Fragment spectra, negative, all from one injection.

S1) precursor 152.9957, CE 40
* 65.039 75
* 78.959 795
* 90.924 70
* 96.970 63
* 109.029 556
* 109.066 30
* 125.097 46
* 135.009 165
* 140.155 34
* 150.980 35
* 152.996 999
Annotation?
Composition C3H6O5P-; not identified further. May be an in-source fragment. Observed at 2.6 min.
Peaks: 78.959 = O3P-; 96.970 = H2O4P-; 152.996 = precursor

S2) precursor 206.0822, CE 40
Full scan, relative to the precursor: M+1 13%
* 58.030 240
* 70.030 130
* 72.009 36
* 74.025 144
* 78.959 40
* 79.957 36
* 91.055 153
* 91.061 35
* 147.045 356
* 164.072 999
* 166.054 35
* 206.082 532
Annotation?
N-acetylphenylalanine, C11H13NO3, [M-H]-, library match (level 2). SMILES CC(=O)NC(Cc1ccccc1)C(=O)O. Observed at 2.5 min.
Peaks: 58.030 = C2H4NO-; 70.030 = C3H4NO-; 72.009 = C2H2NO2-; 91.055 = C7H7- from *Cc1ccccc1; 147.045 = C9H7O2- from *C(Cc1ccccc1)C(=O)O; 164.072 = C9H10NO2-; 206.082 = precursor

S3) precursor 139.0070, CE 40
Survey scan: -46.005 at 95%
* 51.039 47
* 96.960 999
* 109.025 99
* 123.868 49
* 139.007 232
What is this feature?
Composition C3H7O4S-; not identified further. Observed at 2.6 min.
Peaks: 96.960 = HO4S-; 139.007 = precursor

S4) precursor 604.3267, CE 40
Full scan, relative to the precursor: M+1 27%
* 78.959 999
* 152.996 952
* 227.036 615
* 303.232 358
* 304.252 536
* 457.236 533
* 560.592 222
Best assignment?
Unknown. Observed at 2.5 min.

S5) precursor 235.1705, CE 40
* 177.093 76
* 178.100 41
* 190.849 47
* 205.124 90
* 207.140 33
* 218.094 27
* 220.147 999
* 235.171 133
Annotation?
Likely formula C15H24O2 ([M-H]-, ion C15H23O2-). Class: Phenols. Observed at 2.5 min.
Peaks: 177.093 = C11H13O2-; 205.124 = C13H17O2-; 220.147 = C14H20O2-•; 235.171 = precursor
Candidates for C15H24O2 [M-H]-, with the chance of each: 2,6-di-tert-butyl-4-methoxyphenol, COc1cc(C(C)(C)C)c(O)c(C(C)(C)C)c1, p=0.31; 2,5-Di-tert-butyl-4-methoxyphenol, COc1cc(C(C)(C)C)c(O)cc1C(C)(C)C, p=0.16; other, p=0.53

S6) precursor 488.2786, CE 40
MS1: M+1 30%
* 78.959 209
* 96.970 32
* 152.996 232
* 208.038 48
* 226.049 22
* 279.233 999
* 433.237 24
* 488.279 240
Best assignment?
Formula C24H44NO7P ([M-H]-), rings plus double bonds: 4. No structure assigned. Observed at 2.5 min.
Peaks: 78.959 = O3P-; 152.996 = C3H6O5P-; 208.038 = C6H11NO5P-; 279.233 = C18H31O2-; 488.279 = precursor

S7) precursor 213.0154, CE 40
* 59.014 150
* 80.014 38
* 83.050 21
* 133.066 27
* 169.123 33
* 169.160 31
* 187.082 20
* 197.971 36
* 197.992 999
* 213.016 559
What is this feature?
Likely formula C7H6N2O6 ([M-H]-, ion C7H5N2O6-). Observed at 2.5 min.
Candidates for C7H6N2O6 [M-H]-, with the chance of each: 2-Methoxy-4,6-dinitrophenol, COc1cc([N+](=O)[O-])cc([N+](=O)[O-])c1O, p=0.10; 3,5-dinitroguaiacol, COc1c(O)cc([N+](=O)[O-])cc1[N+](=O)[O-], p=0.06; 2-methoxy-3,4-dinitrophenol, COc1c(O)ccc([N+](=O)[O-])c1[N+](=O)[O-], p=0.04; other, p=0.80

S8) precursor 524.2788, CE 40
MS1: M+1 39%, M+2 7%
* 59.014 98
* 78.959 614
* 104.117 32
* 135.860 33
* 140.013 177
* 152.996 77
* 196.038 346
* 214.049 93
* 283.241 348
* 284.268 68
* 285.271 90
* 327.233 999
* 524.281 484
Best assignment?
Lipid: LPE 22:6 (C27H44NO7P, [M-H]-). Observed at 2.6 min.
Peaks: 59.014 = C2H3O2-; 78.959 = O3P-; 140.013 = C2H7NO4P-; 152.996 = C3H6O5P-; 196.038 = C5H11NO5P-; 214.049 = C5H13NO6P-; 327.233 = C22H31O2-; 524.281 = precursor

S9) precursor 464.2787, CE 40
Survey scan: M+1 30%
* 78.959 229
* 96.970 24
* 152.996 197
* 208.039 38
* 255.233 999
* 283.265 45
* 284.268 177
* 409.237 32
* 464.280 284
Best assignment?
Likely formula C22H44NO7P ([M-H]-, ion C22H43NO7P-). Observed at 2.6 min.
Peaks: 78.959 = O3P-; 152.996 = C3H6O5P-; 255.233 = C16H31O2-; 283.265 = C18H35O2-; 464.280 = precursor

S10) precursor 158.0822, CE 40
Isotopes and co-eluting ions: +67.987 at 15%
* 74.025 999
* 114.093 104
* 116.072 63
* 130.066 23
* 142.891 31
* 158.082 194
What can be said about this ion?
Likely formula C7H13NO3 ([M-H]-, ion C7H12NO3-). Observed at 2.5 min.
Peaks: 74.025 = C2H4NO2-; 114.093 = C6H12NO-; 116.072 = C5H10NO2-; 158.082 = precursor
Candidates for C7H13NO3 [M-H]-, with the chance of each: Isovalerylglycine, CC(C)CC(=O)NCC(=O)O, p=0.08; Gly-C5:0, CCCCC(=O)NCC(=O)O, p=0.07; 2-methylbutyrylglycine, CCC(C)C(=O)NCC(=O)O, p=0.05; other, p=0.80

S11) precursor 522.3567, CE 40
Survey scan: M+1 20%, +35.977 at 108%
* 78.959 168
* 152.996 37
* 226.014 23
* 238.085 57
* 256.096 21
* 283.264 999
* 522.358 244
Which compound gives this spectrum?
Composition C26H53NO7P-; not identified further. Observed at 2.5 min.
Peaks: 78.959 = O3P-; 238.085 = C8H17NO5P-; 283.264 = C18H35O2-; 522.358 = precursor

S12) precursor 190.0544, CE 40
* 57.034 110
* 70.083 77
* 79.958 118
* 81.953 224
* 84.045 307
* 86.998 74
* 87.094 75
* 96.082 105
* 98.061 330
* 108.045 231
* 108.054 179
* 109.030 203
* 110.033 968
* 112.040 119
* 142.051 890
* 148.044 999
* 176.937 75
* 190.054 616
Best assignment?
Composition C7H12NO3S-; not identified further. Observed at 2.6 min.
Peaks: 57.034 = C3H5O-; 84.045 = C4H6NO-; 96.082 = C6H10N-; 98.061 = C5H8NO-; 108.045 = C6H6NO-; 109.030 = C6H5O2-; 142.051 = C6H8NO3-; 148.044 = C5H10NO2S-; 190.054 = precursor

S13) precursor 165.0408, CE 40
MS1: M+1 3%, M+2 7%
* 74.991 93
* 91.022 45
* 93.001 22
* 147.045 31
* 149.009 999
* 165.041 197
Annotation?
Unknown. Observed at 2.5 min.

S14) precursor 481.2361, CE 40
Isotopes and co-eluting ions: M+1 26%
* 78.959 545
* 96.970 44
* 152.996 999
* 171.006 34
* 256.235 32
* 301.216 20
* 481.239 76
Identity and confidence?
Composition C25H38O7P-; not identified further. Observed at 2.5 min.
Peaks: 78.959 = O3P-; 96.970 = H2O4P-; 152.996 = C3H6O5P-; 481.239 = precursor

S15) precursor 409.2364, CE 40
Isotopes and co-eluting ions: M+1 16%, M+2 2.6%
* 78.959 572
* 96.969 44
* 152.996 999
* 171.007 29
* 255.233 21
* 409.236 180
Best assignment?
Composition C19H38O7P-; not identified further. Class: Glycerophospholipids. Observed at 2.5 min.
Peaks: 78.959 = O3P-; 96.969 = H2O4P-; 152.996 = C3H6O5P-; 409.236 = precursor

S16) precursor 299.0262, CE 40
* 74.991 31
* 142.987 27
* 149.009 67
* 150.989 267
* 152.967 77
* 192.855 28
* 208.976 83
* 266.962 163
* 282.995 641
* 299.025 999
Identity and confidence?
Unassigned. Observed at 2.4 min.

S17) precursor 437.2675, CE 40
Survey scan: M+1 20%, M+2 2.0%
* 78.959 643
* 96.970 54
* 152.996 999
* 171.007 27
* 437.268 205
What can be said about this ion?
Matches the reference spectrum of LPA 18:0: C21H43O7P, ion [M-H]-. Observed at 2.6 min.
Peaks: 78.959 = O3P-; 96.970 = H2O4P-; 152.996 = C3H6O5P-; 171.007 = C3H8O6P-; 437.268 = precursor

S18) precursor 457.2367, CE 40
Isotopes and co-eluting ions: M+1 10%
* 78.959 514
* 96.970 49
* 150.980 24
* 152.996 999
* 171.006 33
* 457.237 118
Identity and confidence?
Composition C23H38O7P-; not identified further. Observed at 2.6 min.
Peaks: 78.959 = O3P-; 96.970 = H2O4P-; 152.996 = C3H6O5P-; 457.237 = precursor

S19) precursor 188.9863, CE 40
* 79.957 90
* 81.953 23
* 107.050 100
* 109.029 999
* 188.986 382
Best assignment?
Likely formula C6H6O5S ([M-H]-, ion C6H5O5S-). Observed at 2.5 min.
Peaks: 109.029 = C6H5O2-; 188.986 = precursor
Candidates for C6H6O5S [M-H]-, with the chance of each: Pyrocatechol sulfate, O=S(=O)(O)Oc1ccccc1O, p=0.33; Quinol sulfate, O=S(=O)(O)Oc1ccc(O)cc1, p=0.05; other, p=0.62

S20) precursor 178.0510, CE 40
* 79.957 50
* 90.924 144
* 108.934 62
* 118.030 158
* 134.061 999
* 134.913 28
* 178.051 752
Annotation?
Composition C9H8NO3-; not identified further. Observed at 2.5 min.
Peaks: 118.030 = C7H4NO-; 134.061 = C8H8NO-; 178.051 = precursor

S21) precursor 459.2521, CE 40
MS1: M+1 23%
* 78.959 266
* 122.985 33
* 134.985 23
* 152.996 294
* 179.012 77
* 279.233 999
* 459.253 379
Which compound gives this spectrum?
Tentative composition C23H40O7P-. Observed at 2.6 min.
Peaks: 78.959 = O3P-; 152.996 = C3H6O5P-; 179.012 = C5H8O5P-; 279.233 = C18H31O2-; 459.253 = precursor

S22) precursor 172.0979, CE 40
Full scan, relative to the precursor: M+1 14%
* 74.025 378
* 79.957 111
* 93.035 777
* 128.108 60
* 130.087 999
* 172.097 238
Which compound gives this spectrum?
Likely formula C8H15NO3 ([M-H]-, ion C8H14NO3-). Observed at 2.5 min.
Peaks: 74.025 = C2H4NO2-; 93.035 = C6H5O-; 128.108 = C7H14NO-; 130.087 = C6H12NO2-; 172.097 = precursor
Candidates for C8H15NO3 [M-H]-, with the chance of each: N-acetyl-l-leucine, CC(=O)NC(CC(C)C)C(=O)O, p=0.38; N-acetyl-d-norleucine, CCCCC(NC(C)=O)C(=O)O, p=0.09; N-Acetyl-allo-isoleucine, CCC(C)C(NC(C)=O)C(=O)O, p=0.08; other, p=0.45

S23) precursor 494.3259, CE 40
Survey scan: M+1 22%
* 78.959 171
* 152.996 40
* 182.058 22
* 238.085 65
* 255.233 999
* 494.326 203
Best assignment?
Composition C24H49NO7P-; not identified further. Class: Glycerophospholipids. Observed at 2.4 min.
Peaks: 78.959 = O3P-; 238.085 = C8H17NO5P-; 255.233 = C16H31O2-; 494.326 = precursor

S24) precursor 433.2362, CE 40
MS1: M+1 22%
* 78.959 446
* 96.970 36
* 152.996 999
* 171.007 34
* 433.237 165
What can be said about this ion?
Composition C21H38O7P-; not identified further. Observed at 2.5 min.
Peaks: 78.959 = O3P-; 152.996 = C3H6O5P-; 433.237 = precursor

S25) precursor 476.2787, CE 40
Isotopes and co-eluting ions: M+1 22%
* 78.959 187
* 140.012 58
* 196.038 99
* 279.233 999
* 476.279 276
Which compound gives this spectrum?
[M-H]- of LPE 18:2, C23H44NO7P (rule-based lipid annotation). The chain is known only by its carbons and double bonds. Observed at 2.5 min.
Peaks: 78.959 = O3P-; 140.012 = C2H7NO4P-; 196.038 = C5H11NO5P-; 279.233 = C18H31O2-; 476.279 = precursor

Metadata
Instrument: Thermo Q Exactive HF-X Orbitrap
Study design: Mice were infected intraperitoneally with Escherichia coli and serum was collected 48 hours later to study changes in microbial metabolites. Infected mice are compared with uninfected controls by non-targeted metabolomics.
Run type: pooled QC
Method: negative ion data-dependent MS/MS
This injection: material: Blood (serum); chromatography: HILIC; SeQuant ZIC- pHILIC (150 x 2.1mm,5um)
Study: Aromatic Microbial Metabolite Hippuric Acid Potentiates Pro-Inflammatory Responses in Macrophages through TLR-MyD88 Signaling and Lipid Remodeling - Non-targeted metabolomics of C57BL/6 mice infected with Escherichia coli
